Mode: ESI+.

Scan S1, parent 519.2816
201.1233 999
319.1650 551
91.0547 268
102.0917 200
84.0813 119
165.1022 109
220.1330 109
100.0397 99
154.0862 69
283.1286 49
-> Ion C26H39N4O7+, likely [M+H]+ of C26H38N4O7; structure open. (p = 0.96). Elutes at 4.7 min.
Chance of each structure: O=C(CCC(=O)N(O)CCCCCN1C(=O)CCC1=O)NCCCCCN(O)C(=O)Cc1ccccc1 as [M+H]+ 0.43; O=C(O)CCC(=O)NCCCCCN(O)C(=O)CCC(=O)NCCCCCN(O)C(=O)Cc1ccccc1 as [M+H-H2O]+ 0.08; other 0.49
Peak assignments: m/z 319.1650 C17H23N2O4+; m/z 283.1286 C13H19N2O5+; m/z 220.1330 C13H18NO2+; m/z 201.1233 C9H17N2O3+; m/z 165.1022 C9H13N2O+; m/z 154.0862 C8H12NO2+; m/z 102.0917 C5H12NO+; m/z 100.0397 C4H6NO2+; m/z 91.0547 C7H7+; m/z 84.0813 C5H10N+

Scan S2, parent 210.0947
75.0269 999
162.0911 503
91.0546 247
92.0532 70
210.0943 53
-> Ion C11H16NOS+, likely [M+H]+ of C11H15NOS; structure open. (p = 1.00). Elutes at 4.7 min.
Chance of each structure for C11H15NOS [M+H]+: N-(2-methylsulfanylethyl)-2-phenylacetamide, CSCCNC(=O)Cc1ccccc1 0.46; CC=CC#CC=CC(=O)NCCSC (in silico) 0.04; other 0.50
Peak assignments: m/z 210.0943 C11H16NOS+ precursor; m/z 162.0911 C10H12NO+ loss of CH4S; m/z 92.0532 C3H10NS+ loss of C8H6O; m/z 91.0546 C7H7+ loss of C4H9NOS; m/z 75.0269 C3H7S+ loss of C8H9NO

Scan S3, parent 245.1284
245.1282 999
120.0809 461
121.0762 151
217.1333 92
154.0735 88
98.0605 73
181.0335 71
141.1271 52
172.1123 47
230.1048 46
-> Composition C14H17N2O2+; not identified further. (p = 1.00). Elutes at 4.8 min.
Peak assignments: m/z 245.1282 C14H17N2O2+ precursor; m/z 230.1048 C13H14N2O2+•; m/z 217.1333 C13H17N2O+ loss of CO; m/z 172.1123 C12H14N+ loss of C2H3NO2; m/z 154.0735 C7H10N2O2+•; m/z 121.0762 C7H9N2+ loss of C7H8O2; m/z 120.0809 C8H10N+ loss of C6H7NO2; m/z 98.0605 C5H8NO+ loss of C9H9NO

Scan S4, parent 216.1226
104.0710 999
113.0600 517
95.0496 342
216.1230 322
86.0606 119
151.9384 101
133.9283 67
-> Ion C10H18NO4+, likely [M+H]+ of C10H17NO4; structure open. (p = 0.90). Elutes at 4.8 min.
Chance of each structure for C10H17NO4 [M+H]+: Fuscoatramide, CC(=CC(=O)NCCCC(=O)O)CCO 0.08; CC(=O)CCCC(=O)NCCCC(=O)O (in silico) 0.03; other 0.89
Peak assignments: m/z 216.1230 C10H18NO4+ precursor; m/z 113.0600 C6H9O2+ loss of C4H9NO2; m/z 104.0710 C4H10NO2+ loss of C6H8O2; m/z 95.0496 C6H7O+ loss of C4H11NO3; m/z 86.0606 C4H8NO+ loss of C6H10O3

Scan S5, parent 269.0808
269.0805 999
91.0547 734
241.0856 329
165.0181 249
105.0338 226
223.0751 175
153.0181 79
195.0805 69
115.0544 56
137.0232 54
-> Composition C16H13O4+; not identified further. (p = 1.00). Elutes at 4.8 min.
Peak assignments: m/z 269.0805 C16H13O4+ precursor; m/z 241.0856 C15H13O3+ loss of CO; m/z 223.0751 C15H11O2+ loss of CH2O2; m/z 195.0805 C14H11O+ loss of C2H2O3; m/z 165.0181 C8H5O4+ loss of C8H8; m/z 153.0181 C7H5O4+ loss of C9H8; m/z 137.0232 C7H5O3+ loss of C9H8O; m/z 115.0544 C9H7+ loss of C7H6O4; m/z 105.0338 C7H5O+ loss of C9H8O3; m/z 91.0547 C7H7+ loss of C9H6O4

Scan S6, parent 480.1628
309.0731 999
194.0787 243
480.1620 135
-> Ion C24H27NNaO8+, likely [M+Na]+ of C24H27NO8; structure open. Class: Flavonoids. (p = 0.99). Elutes at 4.8 min.
Chance of each structure for C24H27NO8 [M+Na]+: CC(=O)NC1CC(Oc2cc(CO)c3c(c2O)OC(c2ccccc2)CC3=O)OC(C)C1O (in silico) 0.17; other 0.83
Peak assignments: m/z 480.1620 C24H27NNaO8+ precursor; m/z 309.0731 C16H14NaO5+ loss of C8H13NO3; m/z 194.0787 C8H13NNaO3+

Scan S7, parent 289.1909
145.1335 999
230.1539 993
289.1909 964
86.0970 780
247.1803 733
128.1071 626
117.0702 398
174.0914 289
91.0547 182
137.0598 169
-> Ion C17H25N2O2+, likely [M+H]+ of C17H24N2O2; structure open. (p = 0.74). Elutes at 4.8 min.
Chance of each structure for C17H24N2O2 [M+H]+: CC(=O)NCCCCCNC(=O)CC=Cc1ccccc1 (in silico) 0.21; other 0.79
Peak assignments: m/z 289.1909 C17H25N2O2+ precursor; m/z 247.1803 C15H23N2O+ loss of C2H2O; m/z 230.1539 C15H20NO+ loss of C2H5NO; m/z 174.0914 C11H12NO+ loss of C6H13NO; m/z 145.1335 C7H17N2O+ loss of C10H8O; m/z 137.0598 C8H9O2+ loss of C9H16N2; m/z 128.1071 C7H14NO+ loss of C10H11NO; m/z 117.0702 C9H9+ loss of C8H16N2O2; m/z 91.0547 C7H7+ loss of C10H18N2O2; m/z 86.0970 C5H12N+

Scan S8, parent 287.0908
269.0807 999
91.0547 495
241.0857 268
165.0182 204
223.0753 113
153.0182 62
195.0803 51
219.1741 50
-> Ion C16H15O5+, likely [M+H]+ of C16H14O5; structure open. (p = 0.95). Elutes at 4.8 min.
Peak assignments: m/z 269.0807 C16H13O4+ loss of H2O; m/z 241.0857 C15H13O3+ loss of CH2O2; m/z 223.0753 C15H11O2+ loss of CH2O2 + H2O; m/z 195.0803 C14H11O+ loss of C2H4O4; m/z 165.0182 C8H5O4+ loss of C8H10O; m/z 153.0182 C7H5O4+ loss of C9H10O; m/z 91.0547 C7H7+ loss of C9H8O5

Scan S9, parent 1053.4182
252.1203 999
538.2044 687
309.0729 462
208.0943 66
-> Ion C54H66N2NaO18+, likely [2M+Na]+ of C27H33NO9; structure open. Class: Flavonoids. This ion alone may not settle the call. (p = 0.92). Elutes at 4.9 min.
Peak assignments: m/z 252.1203 C11H19NNaO4+; m/z 208.0943 C9H15NNaO3+

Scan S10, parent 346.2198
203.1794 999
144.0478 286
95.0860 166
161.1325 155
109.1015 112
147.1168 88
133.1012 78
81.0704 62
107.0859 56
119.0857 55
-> Best formula C21H31NOS as [M+H]+; not identified further. Elutes at 5.0 min.
Peak assignments: m/z 203.1794 C15H23+ loss of C6H9NOS; m/z 161.1325 C12H17+ loss of C9H15NOS; m/z 147.1168 C11H15+ loss of C10H17NOS; m/z 144.0478 C6H10NOS+; m/z 133.1012 C10H13+; m/z 119.0857 C9H11+; m/z 109.1015 C8H13+; m/z 107.0859 C8H11+; m/z 95.0860 C7H11+; m/z 81.0704 C6H9+

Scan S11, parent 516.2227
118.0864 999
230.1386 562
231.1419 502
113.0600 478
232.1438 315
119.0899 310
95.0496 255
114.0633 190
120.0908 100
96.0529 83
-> Composition C27H34NO9+; not identified further. This ion alone may not settle the call. (p = 0.97). Elutes at 5.0 min.
Peak assignments: m/z 230.1386 C11H20NO4+; m/z 118.0864 C5H12NO2+; m/z 113.0600 C6H9O2+; m/z 95.0496 C6H7O+

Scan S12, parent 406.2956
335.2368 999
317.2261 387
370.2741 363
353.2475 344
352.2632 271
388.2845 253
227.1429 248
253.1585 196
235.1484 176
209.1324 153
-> Composition C24H40NO4+; not identified further. (p = 0.99). Elutes at 5.1 min.
Peak assignments: m/z 388.2845 C24H38NO3+ loss of H2O; m/z 370.2741 C24H36NO2+ loss of 2 H2O; m/z 353.2475 C24H33O2+ loss of 2 H2O + NH3; m/z 352.2632 C24H34NO+ loss of 3 H2O; m/z 335.2368 C24H31O+ loss of H9NO3; m/z 317.2261 C24H29+ loss of H11NO4; m/z 209.1324 C16H17+ loss of C8H23NO4

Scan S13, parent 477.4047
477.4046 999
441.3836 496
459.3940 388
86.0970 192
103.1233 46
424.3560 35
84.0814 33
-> Ion C29H53N2O3+, likely [M+H]+ of C29H52N2O3; structure open. (p = 0.89). Elutes at 5.1 min.
Chance of each structure for C29H52N2O3 [M+H]+: CC(CCC(=O)NCCCCCN)C1CCC2C3CC(O)C4CC(O)CCC4(C)C3CCC12C (in silico) 0.10; CC(CCC(=O)NCCCN(C)C)C1CCC2C3CCC4CC(O)CCC4(C)C3CC(O)C12C 0.05; other 0.85
Peak assignments: m/z 477.4046 C29H53N2O3+ precursor; m/z 459.3940 C29H51N2O2+ loss of H2O; m/z 441.3836 C29H49N2O+ loss of 2 H2O; m/z 424.3560 C29H46NO+ loss of 2 H2O + NH3; m/z 103.1233 C5H15N2+; m/z 86.0970 C5H12N+; m/z 84.0814 C5H10N+

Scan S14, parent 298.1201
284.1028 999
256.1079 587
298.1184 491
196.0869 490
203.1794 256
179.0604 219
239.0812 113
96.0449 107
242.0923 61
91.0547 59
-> Ion C16H16N3O3+, likely [M+H]+ of C16H15N3O3; structure open. (p = 0.98). Elutes at 5.1 min.
Chance of each structure for C16H15N3O3 [M+H]+: COC(=O)c1cc2c([nH]c3ccccc32)c(CNC(C)=O)n1 (in silico) 0.16; COC(=O)c1cc2c([nH]c3ccc(NC(C)=O)cc32)c(C)n1 0.10; COC(=O)c1cc(C#CCNC(C)=O)c2cccc(N)c2n1 0.04; other 0.70
Peak assignments: m/z 298.1184 C16H16N3O3+ precursor; m/z 284.1028 C15H14N3O3+ loss of CH2; m/z 256.1079 C14H14N3O2+ loss of C2H2O; m/z 242.0923 C13H12N3O2+ loss of C3H4O; m/z 239.0812 C14H11N2O2+ loss of C2H5NO; m/z 196.0869 C12H10N3+ loss of C4H6O3; m/z 179.0604 C12H7N2+ loss of C4H9NO3; m/z 96.0449 C5H6NO+; m/z 91.0547 C7H7+

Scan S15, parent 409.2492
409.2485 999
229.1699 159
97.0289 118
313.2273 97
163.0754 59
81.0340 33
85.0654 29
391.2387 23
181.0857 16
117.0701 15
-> Composition C25H33N2O3+; not identified further. (p = 0.92). Elutes at 5.1 min.
Peak assignments: m/z 409.2485 C25H33N2O3+ precursor; m/z 391.2387 C25H31N2O2+ loss of H2O; m/z 313.2273 C20H29N2O+ loss of C5H4O2; m/z 229.1699 C15H21N2+ loss of C10H12O3; m/z 181.0857 C10H13O3+; m/z 163.0754 C10H11O2+; m/z 117.0701 C9H9+; m/z 97.0289 C5H5O2+; m/z 85.0654 C5H9O+; m/z 81.0340 C5H5O+

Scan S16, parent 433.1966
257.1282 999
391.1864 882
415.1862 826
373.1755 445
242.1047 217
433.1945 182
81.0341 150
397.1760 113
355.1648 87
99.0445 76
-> Ion C22H29N2O7+, likely [M+H]+ of C22H28N2O7; structure open. (p = 0.72). Elutes at 5.1 min.
Peak assignments: m/z 433.1945 C22H29N2O7+ precursor; m/z 415.1862 C22H27N2O6+ loss of H2O; m/z 397.1760 C22H25N2O5+ loss of 2 H2O; m/z 391.1864 C20H27N2O6+ loss of C2H2O; m/z 373.1755 C20H25N2O5+ loss of C2H4O2; m/z 355.1648 C20H23N2O4+ loss of C2H6O3; m/z 257.1282 C15H17N2O2+ loss of C7H12O5; m/z 242.1047 C14H14N2O2+•; m/z 99.0445 C5H7O2+; m/z 81.0341 C5H5O+

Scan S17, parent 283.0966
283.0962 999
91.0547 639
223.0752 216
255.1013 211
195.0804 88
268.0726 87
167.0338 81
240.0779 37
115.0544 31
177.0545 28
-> Composition C17H15O4+; not identified further. (p = 1.00). Elutes at 5.3 min.
Peak assignments: m/z 283.0962 C17H15O4+ precursor; m/z 268.0726 C16H12O4+•; m/z 255.1013 C16H15O3+ loss of CO; m/z 223.0752 C15H11O2+ loss of C2H4O2; m/z 195.0804 C14H11O+ loss of C3H4O3; m/z 177.0545 C10H9O3+ loss of C7H6O; m/z 167.0338 C8H7O4+ loss of C9H8; m/z 115.0544 C9H7+ loss of C8H8O4; m/z 91.0547 C7H7+ loss of C10H8O4

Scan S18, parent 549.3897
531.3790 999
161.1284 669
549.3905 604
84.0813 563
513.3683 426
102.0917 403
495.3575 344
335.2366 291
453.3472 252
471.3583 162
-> Ion C31H53N2O6+, likely [M+H]+ of C31H52N2O6; structure open. (p = 0.91). Elutes at 5.3 min.
Chance of each structure for C31H52N2O6 [M+H]+: CC(=O)N(O)CCCCCNC(=O)CCC(C)C1CCC2C3C(=O)CC4CC(O)CCC4(C)C3CC(O)C12C (in silico) 0.21; other 0.79
Peak assignments: m/z 549.3905 C31H53N2O6+ precursor; m/z 531.3790 C31H51N2O5+ loss of H2O; m/z 513.3683 C31H49N2O4+ loss of 2 H2O; m/z 495.3575 C31H47N2O3+ loss of 3 H2O; m/z 471.3583 C29H47N2O3+ loss of C2H6O3; m/z 453.3472 C29H45N2O2+ loss of C2H8O4; m/z 161.1284 C7H17N2O2+; m/z 102.0917 C5H12NO+; m/z 84.0813 C5H10N+

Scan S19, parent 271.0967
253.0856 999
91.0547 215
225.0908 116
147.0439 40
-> Ion C16H15O4+, likely [M+H]+ of C16H14O4; structure open. (p = 0.85). Elutes at 5.4 min.
Chance of each structure for C16H14O4 [M+H]+: O=C1OC(Cc2ccccc2)Cc2cc(O)cc(O)c21 (in silico) 0.09; 5-hydroxy-5-(2-phenylethyl)-4H-1-benzofuran-2,6-dione, O=C1C=C2CC(O)(CCc3ccccc3)C(=O)C=C2O1 0.06; other 0.85
Peak assignments: m/z 253.0856 C16H13O3+ loss of H2O; m/z 225.0908 C15H13O2+ loss of CH2O2; m/z 147.0439 C9H7O2+ loss of C7H8O2; m/z 91.0547 C7H7+ loss of C9H8O4

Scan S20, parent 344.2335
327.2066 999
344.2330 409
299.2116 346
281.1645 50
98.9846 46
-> Ion C20H30N3O2+, likely [M+H]+ of C20H29N3O2; structure open. (p = 0.97). Elutes at 5.4 min.
Peak assignments: m/z 344.2330 C20H30N3O2+ precursor; m/z 327.2066 C20H27N2O2+ loss of NH3; m/z 299.2116 C19H27N2O+ loss of CH3NO; m/z 281.1645 C18H21N2O+ loss of C2H9NO

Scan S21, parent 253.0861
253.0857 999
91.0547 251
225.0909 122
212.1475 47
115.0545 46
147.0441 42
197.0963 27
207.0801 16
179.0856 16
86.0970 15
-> Composition C16H13O3+; not identified further. (p = 1.00) May be an in-source fragment of S19. Elutes at 5.4 min.
Peak assignments: m/z 253.0857 C16H13O3+ precursor; m/z 225.0909 C15H13O2+ loss of CO; m/z 207.0801 C15H11O+ loss of CH2O2; m/z 197.0963 C14H13O+ loss of C2O2; m/z 179.0856 C14H11+ loss of C2H2O3; m/z 147.0441 C9H7O2+ loss of C7H6O; m/z 115.0545 C9H7+ loss of C7H6O3; m/z 91.0547 C7H7+ loss of C9H6O3

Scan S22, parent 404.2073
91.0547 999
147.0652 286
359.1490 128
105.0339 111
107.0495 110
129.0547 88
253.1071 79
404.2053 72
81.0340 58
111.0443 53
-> Composition C22H30NO6+; not identified further. (p = 0.94). Elutes at 5.4 min.
Peak assignments: m/z 404.2053 C22H30NO6+ precursor; m/z 359.1490 C20H23O6+ loss of C2H7N; m/z 253.1071 C13H17O5+ loss of C9H13NO; m/z 147.0652 C6H11O4+; m/z 129.0547 C6H9O3+; m/z 111.0443 C6H7O2+; m/z 107.0495 C7H7O+; m/z 105.0339 C7H5O+; m/z 91.0547 C7H7+; m/z 81.0340 C5H5O+

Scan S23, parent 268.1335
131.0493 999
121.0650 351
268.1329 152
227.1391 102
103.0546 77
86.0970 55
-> Composition C17H18NO2+; not identified further. (p = 1.00). Elutes at 5.4 min.
Peak assignments: m/z 268.1329 C17H18NO2+ precursor; m/z 131.0493 C9H7O+ loss of C8H11NO; m/z 121.0650 C8H9O+ loss of C9H9NO; m/z 103.0546 C8H7+ loss of C9H11NO2; m/z 86.0970 C5H12N+ loss of C12H6O2

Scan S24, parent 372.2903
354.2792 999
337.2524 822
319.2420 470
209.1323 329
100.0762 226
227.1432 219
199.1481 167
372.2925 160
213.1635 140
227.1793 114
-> Composition C24H38NO2+; not identified further. (p = 1.00). Elutes at 5.5 min.
Peak assignments: m/z 372.2925 C24H38NO2+ precursor; m/z 354.2792 C24H36NO+ loss of H2O; m/z 337.2524 C24H33O+ loss of H2O + NH3; m/z 319.2420 C24H31+ loss of 2 H2O + NH3; m/z 227.1793 C17H23+ loss of C7H15NO2; m/z 227.1432 C16H19O+ loss of C8H19NO; m/z 213.1635 C16H21+ loss of C8H17NO2; m/z 199.1481 C15H19+ loss of C9H19NO2; m/z 100.0762 C5H10NO+

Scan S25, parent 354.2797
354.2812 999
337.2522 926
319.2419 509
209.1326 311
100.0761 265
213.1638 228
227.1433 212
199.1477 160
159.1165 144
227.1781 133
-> Composition C24H36NO+; not identified further. Class: Steroids and steroid derivatives. (p = 0.92) Co-elutes with S24, which gives this ion as a fragment: possibly formed in the source. Elutes at 5.5 min.
Peak assignments: m/z 354.2812 C24H36NO+ precursor; m/z 337.2522 C24H33O+ loss of NH3; m/z 319.2419 C24H31+ loss of H2O + NH3; m/z 227.1433 C16H19O+ loss of C8H17N; m/z 213.1638 C16H21+ loss of C8H15NO; m/z 209.1326 C16H17+ loss of C8H19NO; m/z 199.1477 C15H19+ loss of C9H17NO; m/z 159.1165 C12H15+ loss of C12H21NO; m/z 100.0761 C5H10NO+

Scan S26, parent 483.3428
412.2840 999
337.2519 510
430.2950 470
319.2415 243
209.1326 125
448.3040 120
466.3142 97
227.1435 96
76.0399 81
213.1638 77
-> Tentative: glycocholic acid (C26H43NO6, [M+NH4]+), CC(CCC(=O)NCC(=O)O)C1CCC2C3C(O)CC4CC(O)CCC4(C)C3CC(O)C12C, or a close isomer. Elutes at 5.5 min.
Peak assignments: m/z 430.2950 C26H40NO4+ loss of 2 H2O + NH3; m/z 412.2840 C26H38NO3+ loss of H9NO3; m/z 337.2519 C24H33O+ loss of C2H14N2O5; m/z 319.2415 C24H31+ loss of C2H16N2O6; m/z 227.1435 C16H19O+; m/z 213.1638 C16H21+; m/z 209.1326 C16H17+; m/z 76.0399 C2H6NO2+

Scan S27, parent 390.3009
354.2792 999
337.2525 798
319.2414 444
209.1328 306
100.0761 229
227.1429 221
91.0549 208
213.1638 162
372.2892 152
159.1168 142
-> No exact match. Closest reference: glycocholic acid, CC(CCC(=O)NCC(=O)O)C1CCC2C3C(O)CC4CC(O)CCC4(C)C3CC(O)C12C ([M+H-H2O]+ 448.3057), shifted by -58.0055 (-C2H2O2). Ion formula C24H40NO3+. The link is tentative. Elutes at 5.5 min.
Peak assignments: m/z 372.2892 C24H38NO2+ loss of H2O; m/z 354.2792 C24H36NO+ loss of 2 H2O; m/z 337.2525 C24H33O+ loss of 2 H2O + NH3; m/z 319.2414 C24H31+ loss of H9NO3; m/z 213.1638 C16H21+ loss of C8H19NO3; m/z 209.1328 C16H17+ loss of C8H23NO3; m/z 159.1168 C12H15+; m/z 100.0761 C5H10NO+

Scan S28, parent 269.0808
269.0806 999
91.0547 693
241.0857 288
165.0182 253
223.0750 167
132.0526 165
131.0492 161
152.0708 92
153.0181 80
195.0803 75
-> Composition C16H13O4+; not identified further. (p = 1.00). Elutes at 5.5 min.
Peak assignments: m/z 269.0806 C16H13O4+ precursor; m/z 241.0857 C15H13O3+ loss of CO; m/z 223.0750 C15H11O2+ loss of CH2O2; m/z 195.0803 C14H11O+ loss of C2H2O3; m/z 165.0182 C8H5O4+ loss of C8H8; m/z 153.0181 C7H5O4+ loss of C9H8; m/z 131.0492 C9H7O+ loss of C7H6O3; m/z 91.0547 C7H7+ loss of C9H6O4

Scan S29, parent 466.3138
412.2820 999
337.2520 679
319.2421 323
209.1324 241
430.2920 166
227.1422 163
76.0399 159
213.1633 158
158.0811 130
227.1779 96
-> Level 2: glycocholic acid | C26H43NO6 | [M+H]+ | CC(CCC(=O)NCC(=O)O)C1CCC2C3C(O)CC4CC(O)CCC4(C)C3CC(O)C12C. Elutes at 5.5 min.
Peak assignments: m/z 412.2820 C23H40O6+•; m/z 337.2520 C24H33O+ loss of C2H11NO5; m/z 319.2421 C24H31+ loss of C2H13NO6; m/z 227.1422 C16H19O+; m/z 213.1633 C16H21+; m/z 209.1324 C16H17+; m/z 158.0811 C7H12NO3+; m/z 76.0399 C2H6NO2+

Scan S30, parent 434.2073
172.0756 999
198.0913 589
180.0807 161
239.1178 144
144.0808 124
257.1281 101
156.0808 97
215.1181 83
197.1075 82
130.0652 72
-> Ion C25H28N3O4+, likely [M+H]+ of C25H27N3O4; structure open. (p = 0.96). Elutes at 5.5 min.
Chance of each structure for C25H27N3O4 [M+H]+: CC(=O)NCCc1c(C(c2c[nH]c3ccccc23)C(O)COC(C)=O)[nH]c2ccccc12 (in silico) 0.20; CC(=O)NCCc1c(C(c2c[nH]c3ccccc23)C(CO)OC(C)=O)[nH]c2ccccc12 (in silico) 0.03; other 0.77
Peak assignments: m/z 257.1281 C15H17N2O2+ loss of C10H11NO2; m/z 239.1178 C15H15N2O+ loss of C10H13NO3; m/z 215.1181 C13H15N2O+; m/z 198.0913 C13H12NO+; m/z 197.1075 C13H13N2+; m/z 180.0807 C13H10N+; m/z 172.0756 C11H10NO+; m/z 156.0808 C11H10N+; m/z 144.0808 C10H10N+; m/z 130.0652 C9H8N+

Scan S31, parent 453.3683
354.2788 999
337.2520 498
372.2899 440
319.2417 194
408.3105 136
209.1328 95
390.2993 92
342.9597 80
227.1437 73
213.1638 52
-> Composition C26H49N2O4+; not identified further. (p = 0.94). Elutes at 5.5 min.
Peak assignments: m/z 408.3105 C24H42NO4+ loss of C2H7N; m/z 390.2993 C24H40NO3+ loss of C2H9NO; m/z 372.2899 C24H38NO2+ loss of C2H11NO2; m/z 354.2788 C24H36NO+ loss of C2H13NO3; m/z 227.1437 C16H19O+; m/z 213.1638 C16H21+; m/z 209.1328 C16H17+

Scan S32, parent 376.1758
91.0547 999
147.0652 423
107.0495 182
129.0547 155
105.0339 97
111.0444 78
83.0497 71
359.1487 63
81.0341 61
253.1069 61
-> Ion C20H26NO6+, likely [M+NH4]+ of C20H22O6; structure open. (p = 0.99). Elutes at 5.5 min.
Chance of each structure for C20H22O6 [M+NH4]+: OCC(O)C1OC(c2ccccc2)OC2COC(c3ccccc3)OC21 0.15; OCC1OC(c2ccccc2)OC2C(CO)OC(c3ccccc3)OC12 0.09; OCC1OC(c2ccccc2)OCC(O)C2OC(c3ccccc3)OC12 0.06; OC1COC(c2ccccc2)OCC2OC(c3ccccc3)OC2C1O 0.05; OC1COC(c2ccccc2)OC(C2COC(c3ccccc3)O2)C1O 0.05; other 0.60
Peak assignments: m/z 359.1487 C20H23O6+ loss of NH3; m/z 253.1069 C13H17O5+ loss of C7H9NO; m/z 147.0652 C6H11O4+; m/z 129.0547 C6H9O3+; m/z 111.0444 C6H7O2+; m/z 107.0495 C7H7O+; m/z 105.0339 C7H5O+; m/z 91.0547 C7H7+; m/z 83.0497 C5H7O+; m/z 81.0341 C5H5O+

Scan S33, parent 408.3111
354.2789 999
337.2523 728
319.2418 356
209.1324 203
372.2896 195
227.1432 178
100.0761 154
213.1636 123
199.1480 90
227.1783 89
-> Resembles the [M+H]+ spectrum of glycocholic acid (CC(CCC(=O)NCC(=O)O)C1CCC2C3C(O)CC4CC(O)CCC4(C)C3CC(O)C12C, m/z 466.3163); the precursor differs by -C2H2O2. Ion C24H42NO4+, neutral C24H41NO4. The formula is firmer than the structure. Elutes at 5.5 min.
Peak assignments: m/z 372.2896 C24H38NO2+ loss of 2 H2O; m/z 354.2789 C24H36NO+ loss of 3 H2O; m/z 337.2523 C24H33O+ loss of H9NO3; m/z 319.2418 C24H31+ loss of H11NO4; m/z 213.1636 C16H21+ loss of C8H21NO4; m/z 209.1324 C16H17+ loss of C8H25NO4; m/z 199.1480 C15H19+; m/z 100.0761 C5H10NO+

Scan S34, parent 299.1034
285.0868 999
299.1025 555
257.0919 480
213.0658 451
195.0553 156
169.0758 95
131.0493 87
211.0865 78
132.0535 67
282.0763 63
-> Ion C16H15N2O4+, likely [M+H]+ of C16H14N2O4; structure open. (p = 0.96). Elutes at 5.5 min.
Peak assignments: m/z 299.1025 C16H15N2O4+ precursor; m/z 285.0868 C15H13N2O4+ loss of CH2; m/z 282.0763 C16H12NO4+ loss of NH3; m/z 257.0919 C14H13N2O3+ loss of C2H2O; m/z 213.0658 C12H9N2O2+ loss of C4H6O2; m/z 211.0865 C13H11N2O+ loss of C3H4O3; m/z 195.0553 C12H7N2O+ loss of C4H8O3; m/z 169.0758 C11H9N2+ loss of C5H6O4; m/z 131.0493 C9H7O+ loss of C7H8N2O3

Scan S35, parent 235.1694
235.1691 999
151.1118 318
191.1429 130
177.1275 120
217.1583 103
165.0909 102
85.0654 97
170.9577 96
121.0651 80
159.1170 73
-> Ion C15H23O2+, likely [M+H]+ of C15H22O2; structure open. (p = 0.84). Elutes at 5.5 min.
Peak assignments: m/z 235.1691 C15H23O2+ precursor; m/z 217.1583 C15H21O+ loss of H2O; m/z 191.1429 C13H19O+ loss of C2H4O; m/z 177.1275 C12H17O+ loss of C3H6O; m/z 165.0909 C10H13O2+ loss of C5H10; m/z 159.1170 C12H15+ loss of C3H8O2; m/z 151.1118 C10H15O+ loss of C5H8O; m/z 121.0651 C8H9O+ loss of C7H14O; m/z 85.0654 C5H9O+ loss of C10H14O

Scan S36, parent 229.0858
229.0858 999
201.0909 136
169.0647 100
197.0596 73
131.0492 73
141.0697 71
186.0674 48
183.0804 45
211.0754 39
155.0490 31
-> [M+H]+ of Desmethoxyyangonin (C14H12O3); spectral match. COc1cc(C=Cc2ccccc2)oc(=O)c1. Elutes at 5.6 min.
Peak assignments: m/z 229.0858 C14H13O3+ precursor; m/z 211.0754 C14H11O2+ loss of H2O; m/z 201.0909 C13H13O2+ loss of CO; m/z 197.0596 C13H9O2+ loss of CH4O; m/z 186.0674 C12H10O2+•; m/z 183.0804 C13H11O+ loss of CH2O2; m/z 169.0647 C12H9O+ loss of C2H4O2; m/z 155.0490 C11H7O+ loss of C3H6O2; m/z 141.0697 C11H9+ loss of C3H4O3; m/z 131.0492 C9H7O+ loss of C5H6O2

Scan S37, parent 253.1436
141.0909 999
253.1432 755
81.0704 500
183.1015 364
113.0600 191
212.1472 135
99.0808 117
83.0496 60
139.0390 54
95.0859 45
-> Ion C14H21O4+, likely [M+H]+ of C14H20O4; structure open. (p = 0.93). Elutes at 5.6 min.
Peak assignments: m/z 253.1432 C14H21O4+ precursor; m/z 183.1015 C10H15O3+ loss of C4H6O; m/z 141.0909 C8H13O2+ loss of C6H8O2; m/z 139.0390 C7H7O3+ loss of C7H14O; m/z 113.0600 C6H9O2+ loss of C8H12O2; m/z 99.0808 C6H11O+ loss of C8H10O3; m/z 95.0859 C7H11+ loss of C7H10O4; m/z 83.0496 C5H7O+ loss of C9H14O3; m/z 81.0704 C6H9+ loss of C8H12O4

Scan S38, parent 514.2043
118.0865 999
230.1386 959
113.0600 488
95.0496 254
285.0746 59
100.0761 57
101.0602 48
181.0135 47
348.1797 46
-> Ion C27H32NO9+, likely [M+H]+ of C27H31NO9; structure open. (p = 0.93). Elutes at 5.6 min.
Peak assignments: m/z 348.1797 C19H26NO5+ loss of C8H6O4; m/z 285.0746 C16H13O5+; m/z 230.1386 C11H20NO4+; m/z 181.0135 C8H5O5+; m/z 118.0865 C5H12NO2+; m/z 113.0600 C6H9O2+; m/z 101.0602 C5H9O2+; m/z 100.0761 C5H10NO+; m/z 95.0496 C6H7O+

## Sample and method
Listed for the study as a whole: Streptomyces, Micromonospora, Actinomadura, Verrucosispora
Mass spectrometer: Q Exactive
Sample: time: 7 days; extract: ethyl acetate; strain: PTE-028; medium: medium A1; material: bacterial culture crude extract; method: Q Exactive, C18, positive mode
Title: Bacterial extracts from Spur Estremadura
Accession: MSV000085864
